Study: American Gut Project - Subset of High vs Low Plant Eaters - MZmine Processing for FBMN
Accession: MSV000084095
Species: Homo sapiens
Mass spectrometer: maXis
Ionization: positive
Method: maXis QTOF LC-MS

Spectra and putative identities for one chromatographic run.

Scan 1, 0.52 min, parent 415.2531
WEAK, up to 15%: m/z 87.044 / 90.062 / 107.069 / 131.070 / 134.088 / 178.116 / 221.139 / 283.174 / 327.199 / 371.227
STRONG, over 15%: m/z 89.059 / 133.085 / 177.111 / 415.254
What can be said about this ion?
Neutral formula C18H38O10 ([M+H]+); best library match Nonaethylene glycol, SMILES C(COCCOCCOCCOCCOCCOCCO)OCCOCCO. Belongs to Organic oxygen compounds > Organooxygen compounds.
Assigned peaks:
- 415.254 precursor
- 371.227 C16H35O9+ (loss of C2H4O)
- 327.199 C14H31O8+ from *OCCOCCOCCOCCOCCOCCOCCO
- 283.174 C12H27O7+ from *OCCOCCOCCOCCOCCOCCO
- 177.111 C8H17O4+ from *CCOCCOCCOCCO
- 133.085 C6H13O3+ from *CCOCCOCCO
- 131.070 C6H11O3+
- 107.069 C4H11O3+ from *OCCOCCO
- 89.059 C4H9O2+ from *CCOCCO
- 87.044 C4H7O2+

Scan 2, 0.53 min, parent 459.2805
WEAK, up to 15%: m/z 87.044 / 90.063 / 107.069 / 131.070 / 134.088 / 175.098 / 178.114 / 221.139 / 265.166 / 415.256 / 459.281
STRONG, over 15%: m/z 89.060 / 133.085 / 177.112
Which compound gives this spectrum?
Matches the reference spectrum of decaethylene glycol. Formula C20H42O11, ion [M+H]+, structure OCCOCCOCCOCCOCCOCCOCCOCCOCCOCCO. (Organic oxygen compounds > Organooxygen compounds).
Assigned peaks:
- 459.281 precursor
- 221.139 C10H21O5+ from *CCOCCOCCOCCOCCO
- 177.112 C8H17O4+ from *CCOCCOCCOCCO
- 133.085 C6H13O3+ from *CCOCCOCCO
- 131.070 C6H11O3+
- 107.069 C4H11O3+ from *OCCOCCO
- 89.060 C4H9O2+ from *CCOCCO
- 87.044 C4H7O2+

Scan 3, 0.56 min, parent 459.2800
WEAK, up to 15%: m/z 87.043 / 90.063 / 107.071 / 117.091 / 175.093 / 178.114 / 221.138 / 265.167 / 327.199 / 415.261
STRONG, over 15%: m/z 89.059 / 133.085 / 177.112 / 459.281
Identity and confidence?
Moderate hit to decaethylene glycol, C(COCCO)OCCOCCOCCOCCOCCOCCOCCOCCO; C20H42O11 as [M+H]+. The formula is firmer than the structure. Compound class: Organic oxygen compounds / Organooxygen compounds.
Assigned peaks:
- 459.281 precursor
- 327.199 C14H31O8+
- 221.138 C10H21O5+
- 177.112 C8H17O4+
- 133.085 C6H13O3+
- 117.091 C6H13O2+
- 107.071 C4H11O3+
- 89.059 C4H9O2+
- 87.043 C4H7O2+

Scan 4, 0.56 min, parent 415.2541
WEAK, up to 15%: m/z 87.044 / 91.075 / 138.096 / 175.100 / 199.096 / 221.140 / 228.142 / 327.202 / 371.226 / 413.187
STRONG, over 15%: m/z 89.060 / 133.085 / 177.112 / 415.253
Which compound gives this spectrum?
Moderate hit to Nonaethylene glycol, OCCOCCOCCOCCOCCOCCOCCOCCOCCO; C18H38O10 as [M+H]+. The formula is firmer than the structure. Belongs to Organooxygen compounds.
Assigned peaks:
- 415.253 precursor
- 371.226 C16H35O9+ (loss of C2H4O)
- 327.202 C14H31O8+ (loss of C4H8O2)
- 177.112 C8H17O4+
- 133.085 C6H13O3+
- 91.075 C4H11O2+
- 89.060 C4H9O2+
- 87.044 C4H7O2+

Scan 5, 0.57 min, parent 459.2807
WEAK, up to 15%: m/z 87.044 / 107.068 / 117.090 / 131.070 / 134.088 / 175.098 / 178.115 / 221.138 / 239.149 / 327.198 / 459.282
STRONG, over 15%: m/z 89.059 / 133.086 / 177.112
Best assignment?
Formula C20H42O11, ion [M+H]+. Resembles decaethylene glycol (OCCOCCOCCOCCOCCOCCOCCOCCOCCOCCO) but not peak for peak; possibly an isomer. Belongs to Organooxygen compounds.
Assigned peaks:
- 459.282 precursor
- 327.198 C14H31O8+
- 239.149 C10H23O6+
- 221.138 C10H21O5+
- 177.112 C8H17O4+
- 133.086 C6H13O3+
- 131.070 C6H11O3+
- 117.090 C6H13O2+
- 89.059 C4H9O2+
- 87.044 C4H7O2+

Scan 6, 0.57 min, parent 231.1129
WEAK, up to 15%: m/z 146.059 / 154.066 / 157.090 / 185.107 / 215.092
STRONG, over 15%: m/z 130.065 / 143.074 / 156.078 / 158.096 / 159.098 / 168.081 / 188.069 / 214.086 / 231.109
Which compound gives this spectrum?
Tentative: Tetrahydroharman-3-carboxylic acid (C13H14N2O2, [M+H]+), c12c([nH]c3ccccc13)C(C)NC(C(=O)O)C2, or a close isomer. Belongs to Harmala alkaloids.
Assigned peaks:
- 231.109 precursor
- 214.086 C13H12NO2+ (loss of NH3)
- 185.107 C12H13N2+ (loss of CH2O2)
- 168.081 C12H10N+ (loss of CH5NO2)
- 158.096 C11H12N+ (loss of C2H3NO2)
- 146.059 C9H8NO+ (loss of C4H7NO)
- 130.065 C9H8N+

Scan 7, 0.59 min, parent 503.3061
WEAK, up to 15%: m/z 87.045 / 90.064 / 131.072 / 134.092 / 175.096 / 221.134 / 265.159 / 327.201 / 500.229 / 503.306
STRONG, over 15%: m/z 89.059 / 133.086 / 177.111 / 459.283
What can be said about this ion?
[M+H]+ of C22H46O12: undecaethylene glycol, OCCOCCOCCOCCOCCOCCOCCOCCOCCOCCOCCO. Class: Organooxygen compounds.
Candidates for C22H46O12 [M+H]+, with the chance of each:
- undecaethylene glycol, OCCOCCOCCOCCOCCOCCOCCOCCOCCOCCOCCO (95%)
- something else (5%)
Assigned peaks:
- 503.306 precursor
- 265.159 C19H21O+
- 177.111 C8H17O4+ from *CCOCCOCCOCCO
- 175.096 C8H15O4+
- 133.086 C6H13O3+ from *CCOCCOCCO
- 89.059 C4H9O2+ from *CCOCCO

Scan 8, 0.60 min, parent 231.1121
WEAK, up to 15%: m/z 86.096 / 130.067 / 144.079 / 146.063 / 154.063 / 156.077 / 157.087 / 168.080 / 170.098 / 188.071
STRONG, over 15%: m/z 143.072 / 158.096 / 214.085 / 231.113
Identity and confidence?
Tentative: Tetrahydroharman-3-carboxylic acid (C13H14N2O2, [M+H]+), CC1NC(C(=O)O)Cc2c1[nH]c1ccccc21, or a close isomer. Belongs to Alkaloids and derivatives > Harmala alkaloids.
Assigned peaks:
- 231.113 precursor
- 214.085 C13H12NO2+ (loss of NH3)
- 188.071 C11H10NO2+ (loss of C2H5N)
- 168.080 C12H10N+ (loss of CH5NO2)
- 158.096 C11H12N+ (loss of C2H3NO2)
- 144.079 C10H10N+ (loss of C3H5NO2)
- 143.072 C10H9N+•

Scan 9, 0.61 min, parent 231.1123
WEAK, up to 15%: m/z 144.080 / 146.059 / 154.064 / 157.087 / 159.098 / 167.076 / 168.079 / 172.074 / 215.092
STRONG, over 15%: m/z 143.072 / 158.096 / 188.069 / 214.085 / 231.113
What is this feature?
Tentative: Tetrahydroharman-3-carboxylic acid (C13H14N2O2, [M+H]+), CC1NC(C(=O)O)Cc2c1[nH]c1ccccc21, or a close isomer. (Alkaloids and derivatives / Harmala alkaloids).
Assigned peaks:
- 231.113 precursor
- 214.085 C13H12NO2+ (loss of NH3)
- 188.069 C11H10NO2+ (loss of C2H5N)
- 172.074 C11H10NO+ (loss of C2H5NO)
- 168.079 C12H10N+ (loss of CH5NO2)
- 158.096 C11H12N+ (loss of C2H3NO2)
- 154.064 C11H8N+ (loss of C2H7NO2)
- 146.059 C9H8NO+ (loss of C4H7NO)
- 144.080 C10H10N+ (loss of C3H5NO2)
- 143.072 C10H9N+•

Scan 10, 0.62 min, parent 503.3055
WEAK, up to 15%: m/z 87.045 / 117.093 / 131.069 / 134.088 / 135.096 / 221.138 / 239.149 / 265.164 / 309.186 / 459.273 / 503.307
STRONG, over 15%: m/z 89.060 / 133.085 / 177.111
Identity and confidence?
Neutral formula C22H46O12 ([M+H]+); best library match undecaethylene glycol, SMILES OCCOCCOCCOCCOCCOCCOCCOCCOCCOCCOCCO. Isomers are not excluded. (Organooxygen compounds).
Assigned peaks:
- 503.307 precursor
- 265.164 C12H25O6+ from *CCOCCOCCOCCOCCOCCO
- 239.149 C10H23O6+ from *OCCOCCOCCOCCOCCO
- 221.138 C10H21O5+ from *CCOCCOCCOCCOCCO
- 177.111 C8H17O4+ from *CCOCCOCCOCCO
- 133.085 C6H13O3+ from *CCOCCOCCO
- 131.069 C6H11O3+
- 89.060 C4H9O2+ from *CCOCCO
- 87.045 C4H7O2+

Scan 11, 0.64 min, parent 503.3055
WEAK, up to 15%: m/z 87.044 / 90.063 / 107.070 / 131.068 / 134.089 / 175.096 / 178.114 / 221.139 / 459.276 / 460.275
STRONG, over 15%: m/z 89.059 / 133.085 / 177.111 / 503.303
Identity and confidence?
Putatively undecaethylene glycol (C22H46O12, [M+H]+): OCCOCCOCCOCCOCCOCCOCCOCCOCCOCCOCCO. Compound class: Organic oxygen compounds > Organooxygen compounds.
Assigned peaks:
- 503.303 precursor
- 221.139 C10H21O5+ from *CCOCCOCCOCCOCCO
- 177.111 C8H17O4+ from *CCOCCOCCOCCO
- 175.096 C8H15O4+
- 133.085 C6H13O3+ from *CCOCCOCCO
- 107.070 C4H11O3+ from *OCCOCCO
- 89.059 C4H9O2+ from *CCOCCO
- 87.044 C4H7O2+

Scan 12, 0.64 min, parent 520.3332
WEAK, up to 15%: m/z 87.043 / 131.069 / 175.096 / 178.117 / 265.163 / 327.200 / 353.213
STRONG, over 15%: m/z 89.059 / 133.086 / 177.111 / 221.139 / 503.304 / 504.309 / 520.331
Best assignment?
Ion formula C22H50NO12+; adduct and structure open. Class: Organooxygen compounds.
Assigned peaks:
- 520.331 precursor
- 503.304 C22H47O12+ (loss of NH3)
- 327.200 C14H31O8+
- 265.163 C12H25O6+
- 221.139 C13H19NO2+•
- 177.111 C8H17O4+
- 175.096 C8H15O4+
- 133.086 C6H13O3+
- 131.069 C6H11O3+
- 89.059 C4H9O2+
- 87.043 C4H7O2+

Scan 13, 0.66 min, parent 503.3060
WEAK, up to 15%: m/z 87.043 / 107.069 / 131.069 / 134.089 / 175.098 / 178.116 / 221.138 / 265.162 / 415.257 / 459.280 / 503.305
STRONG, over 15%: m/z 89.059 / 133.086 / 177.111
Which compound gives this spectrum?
Neutral formula C22H46O12 ([M+H]+); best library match undecaethylene glycol, SMILES C(O)COCCOCCOCCOCCOCCOCCOCCOCCOCCOCCO. Isomers are not excluded. (Organic oxygen compounds > Organooxygen compounds) Possibly an in-source product of 12.
Assigned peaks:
- 503.305 precursor
- 265.162 C12H25O6+ from *CCOCCOCCOCCOCCOCCO
- 221.138 C10H21O5+ from *CCOCCOCCOCCOCCO
- 177.111 C8H17O4+ from *CCOCCOCCOCCO
- 133.086 C6H13O3+ from *CCOCCOCCO
- 131.069 C6H11O3+
- 107.069 C4H11O3+ from *OCCOCCO
- 89.059 C4H9O2+ from *CCOCCO
- 87.043 C4H7O2+

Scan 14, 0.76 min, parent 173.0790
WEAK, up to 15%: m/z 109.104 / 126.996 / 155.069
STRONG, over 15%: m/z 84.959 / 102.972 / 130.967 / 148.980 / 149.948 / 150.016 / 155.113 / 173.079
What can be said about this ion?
No confident match or formula.

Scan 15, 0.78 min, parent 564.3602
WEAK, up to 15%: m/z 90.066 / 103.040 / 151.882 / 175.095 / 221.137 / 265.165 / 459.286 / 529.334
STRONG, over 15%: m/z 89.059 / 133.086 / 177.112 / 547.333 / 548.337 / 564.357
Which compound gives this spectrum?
Tentative: dodecaethylene glycol (C24H50O13, [M+NH4]+), OCCOCCOCCOCCOCCOCCOCCOCCOCCOCCOCCOCCO, or a close isomer. Class: Organic oxygen compounds / Organooxygen compounds.
Assigned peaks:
- 564.357 precursor
- 547.333 C24H51O13+ (loss of NH3)
- 265.165 C12H25O6+
- 221.137 C10H21O5+
- 177.112 C8H17O4+
- 175.095 C8H15O4+
- 133.086 C6H13O3+
- 89.059 C4H9O2+

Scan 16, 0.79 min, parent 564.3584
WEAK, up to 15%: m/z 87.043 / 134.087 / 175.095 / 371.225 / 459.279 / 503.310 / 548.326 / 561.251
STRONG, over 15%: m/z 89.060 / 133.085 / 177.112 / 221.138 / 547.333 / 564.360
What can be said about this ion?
C24H50O13, [M+NH4]+: dodecaethylene glycol or an isomer (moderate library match). OCCOCCOCCOCCOCCOCCOCCOCCOCCOCCOCCOCCO. Compound class: Organic oxygen compounds / Organooxygen compounds.
Assigned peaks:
- 564.360 precursor
- 547.333 C24H51O13+ (loss of NH3)
- 221.138 C10H21O5+
- 177.112 C8H17O4+
- 175.095 C8H15O4+
- 133.085 C6H13O3+
- 89.060 C4H9O2+
- 87.043 C4H7O2+

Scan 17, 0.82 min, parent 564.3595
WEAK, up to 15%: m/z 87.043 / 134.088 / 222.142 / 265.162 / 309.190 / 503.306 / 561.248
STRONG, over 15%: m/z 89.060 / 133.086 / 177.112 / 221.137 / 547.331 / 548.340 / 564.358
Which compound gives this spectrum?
Tentative: dodecaethylene glycol (C24H50O13, [M+NH4]+), OCCOCCOCCOCCOCCOCCOCCOCCOCCOCCOCCOCCO, or a close isomer. Compound class: Organooxygen compounds.
Assigned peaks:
- 564.358 precursor
- 547.331 C24H51O13+ (loss of NH3)
- 503.306 C22H47O12+ (loss of C2H7NO)
- 309.190 C14H29O7+
- 221.137 C10H21O5+
- 177.112 C8H17O4+
- 133.086 C6H13O3+
- 89.060 C4H9O2+
- 87.043 C4H7O2+

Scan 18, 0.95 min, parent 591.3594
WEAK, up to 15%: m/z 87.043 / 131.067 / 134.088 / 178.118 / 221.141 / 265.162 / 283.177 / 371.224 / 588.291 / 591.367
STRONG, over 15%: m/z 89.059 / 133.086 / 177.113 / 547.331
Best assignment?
[M+H]+ of C26H54O14: HO-PEG13-OH, OCCOCCOCCOCCOCCOCCOCCOCCOCCOCCOCCOCCOCCO. Class: Organooxygen compounds.
Candidates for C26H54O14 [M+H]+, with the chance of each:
- HO-PEG13-OH, OCCOCCOCCOCCOCCOCCOCCOCCOCCOCCOCCOCCOCCO (90%)
- something else (10%)
Assigned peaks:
- 547.331 C24H51O13+ (loss of C2H4O)
- 371.224 C16H35O9+ from *OCCOCCOCCOCCOCCOCCOCCOCCO
- 265.162 C12H25O6+ from *CCOCCOCCOCCOCCOCCO
- 133.086 C6H13O3+ from *CCOCCOCCO
- 89.059 C4H9O2+ from *CCOCCO
- 87.043 C4H7O2+

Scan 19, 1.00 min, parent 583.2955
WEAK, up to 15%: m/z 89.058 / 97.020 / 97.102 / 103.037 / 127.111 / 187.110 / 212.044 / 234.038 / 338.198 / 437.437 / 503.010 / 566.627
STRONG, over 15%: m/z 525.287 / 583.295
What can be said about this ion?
Ion C29H37F2N8O3+; neutral C29H36F2N8O3, RDBE 15; structure open.
Assigned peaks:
- 583.295 precursor
- 525.287 C27H35F2N8O+ (loss of C2H2O2)
- 212.044 C11H6N3O2+
- 127.111 C8H15O+

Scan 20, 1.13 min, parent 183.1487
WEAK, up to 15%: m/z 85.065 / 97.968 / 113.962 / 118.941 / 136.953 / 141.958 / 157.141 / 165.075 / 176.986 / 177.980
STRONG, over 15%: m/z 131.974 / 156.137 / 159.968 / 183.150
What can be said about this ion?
Likely formula C10H18N2O ([M+H]+, ion C10H19N2O+).
Assigned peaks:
- 183.150 precursor
- 156.137 C9H18NO+ (loss of HCN)
- 85.065 C5H9O+ (loss of C5H10N2)
